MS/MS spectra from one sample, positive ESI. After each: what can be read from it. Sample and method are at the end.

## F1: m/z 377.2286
# TOP, over 50%
129.1023 [C6H13N2O+], 267.1706 [C14H23N2O3+], 285.1812 [C14H25N2O4+], 239.1756 [C13H23N2O2+]
# HIGH, 20 to 50%
377.2288 [C17H33N2O7+ precursor], 130.0864 [C6H12NO2+]
# MID, 5 to 20%
359.2181 [C17H31N2O6+], 221.1651, 286.1847, 268.1742, 231.1231 [C11H19O5+], 240.1792
# LOW, up to 5%
130.1057
ID: Likely formula C17H32N2O7 ([M+H]+, ion C17H33N2O7+). Eluted at 2.1 min.

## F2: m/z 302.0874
# TOP, over 50%
238.0713 [C11H12NO5+], 130.0500 [C5H8NO3+], 156.0656 [C7H10NO3+]
# HIGH, 20 to 50%
148.0605 [C5H10NO4+], 127.0391 [C6H7O3+], 194.0813 [C10H12NO3+], 129.1023
# MID, 5 to 20%
256.0819 [C11H14NO6+], 148.0758 [C9H10NO+], 284.1131, 267.1706, 238.1074, 192.0656 [C10H10NO3+], 111.0442 [C6H7O2+], 130.0864 [C6H12NO2+], 256.1181, 158.0966, 172.0605 [C7H10NO4+]
ID: The ion is C12H16NO8+. Class: Carboxylic acids and derivatives. Eluted at 2.2 min.

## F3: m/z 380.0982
# TOP, over 50%
165.0548 [C9H9O3+], 107.0492 [C7H7O+], 334.0925 [C16H16NO7+], 288.0869 [C15H14NO5+]
# HIGH, 20 to 50%
272.0919 [C15H14NO4+], 316.0819 [C16H14NO6+], 136.0758 [C8H10NO+], 182.0814 [C9H12NO3+], 123.0441 [C7H7O2+], 300.0871 [C16H14NO5+], 270.0760 [C15H12NO4+], 212.0707 [C13H10NO2+], 147.0443 [C9H7O2+], 254.0815 [C15H12NO3+]
# MID, 5 to 20%
281.1135, 210.0399 [C9H8NO5+], 135.0679 [C8H9NO+•], 226.0862 [C14H12NO2+]
ID: Tentative composition C17H18NO9+. Eluted at 2.3 min.

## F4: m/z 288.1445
# TOP, over 50%
186.1127 [C9H16NO3+], 168.1022 [C9H14NO2+], 288.1447 [C13H22NO6+ precursor]
# HIGH, 20 to 50%
196.0971 [C10H14NO3+], 270.1340 [C13H20NO5+], 132.0657 [C5H10NO3+]
# MID, 5 to 20%
214.1076 [C10H16NO4+], 140.1071 [C8H14NO+], 123.0806 [C8H11O+], 225.0760 [C11H13O5+], 169.1054, 187.1162
# LOW, up to 5%
197.0808 [C10H13O4+], 179.0706 [C10H11O3+]
ID: Likely formula C13H21NO6 ([M+H]+, ion C13H22NO6+). Eluted at 2.5 min.

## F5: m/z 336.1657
# TOP, over 50%
300.1445 [C14H22NO6+], 198.1126 [C10H16NO3+]
# HIGH, 20 to 50%
208.0971 [C11H14NO3+], 282.1340 [C14H20NO5+], 144.0657 [C6H10NO3+]
# MID, 5 to 20%
318.1551 [C14H24NO7+], 162.0763 [C6H12NO4+], 226.1077 [C11H16NO4+], 318.1817, 301.1474, 180.0869 [C6H14NO5+], 103.0391 [C4H7O3+], 244.1182 [C11H18NO5+]
# LOW, up to 5%
283.1372, 231.1232 [C11H19O5+], 157.0863 [C8H13O3+]
ID: Likely formula C14H25NO8 ([M+H]+, ion C14H26NO8+). Eluted at 2.4 min.

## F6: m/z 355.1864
# TOP, over 50%
355.1856 [C17H27N2O6+ precursor], 337.1763 [C17H25N2O5+]
# HIGH, 20 to 50%
238.1076 [C12H16NO4+]
# MID, 5 to 20%
220.0972 [C12H14NO3+], 192.1020 [C11H14NO2+], 309.1808 [C16H25N2O4+], 310.2487, 211.1445 [C11H19N2O2+], 208.0972 [C11H14NO3+], 227.0816, 112.0757 [C6H10NO+], 116.0708 [C5H10NO2+], 319.1653 [C17H23N2O4+], 271.1294 [C12H19N2O5+], 140.0707 [C7H10NO2+], 310.1474, 224.0921 [C11H14NO4+], 213.1237 [C10H17N2O3+]
ID: The ion is C17H27N2O6+. Eluted at 2.4 min.

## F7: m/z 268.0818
# TOP, over 50%
250.0712 [C12H12NO5+]
# HIGH, 20 to 50%
222.0763 [C11H12NO4+]
# MID, 5 to 20%
251.0748, 194.0813 [C10H12NO3+], 223.1443
# LOW, up to 5%
154.0864 [C8H12NO2+]
ID: Likely formula C12H13NO6 ([M+H]+, ion C12H14NO6+). Eluted at 2.0 min.

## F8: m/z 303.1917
# TOP, over 50%
129.1023 [C6H13N2O+], 267.1705 [C14H23N2O3+], 130.0863 [C6H12NO2+], 239.1756 [C13H23N2O2+]
# HIGH, 20 to 50%
303.1916 [C14H27N2O5+ precursor], 285.1811 [C14H25N2O4+], 147.1129 [C6H15N2O2+], 240.1596 [C13H22NO3+]
# MID, 5 to 20%
263.1393, 221.1651 [C13H21N2O+], 158.0966 [C11H12N+], 158.1177 [C8H16NO2+], 268.1740
# LOW, up to 5%
240.1781, 159.0998, 166.0864 [C9H12NO2+]
ID: Likely formula C14H26N2O5 ([M+H]+, ion C14H27N2O5+). Class: Carboxylic acids and derivatives. Eluted at 2.1 min.

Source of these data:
Organism: Novosphingobium sp. CF614
Acquired on: Q Exactive
Medium: R2A
Strain: Novosphingobium sp. CF614
Extract: methanol-water (1:1)
Method: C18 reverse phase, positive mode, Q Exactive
Material: culture supernatant
Dataset: Populus trees 153 microbial isolates
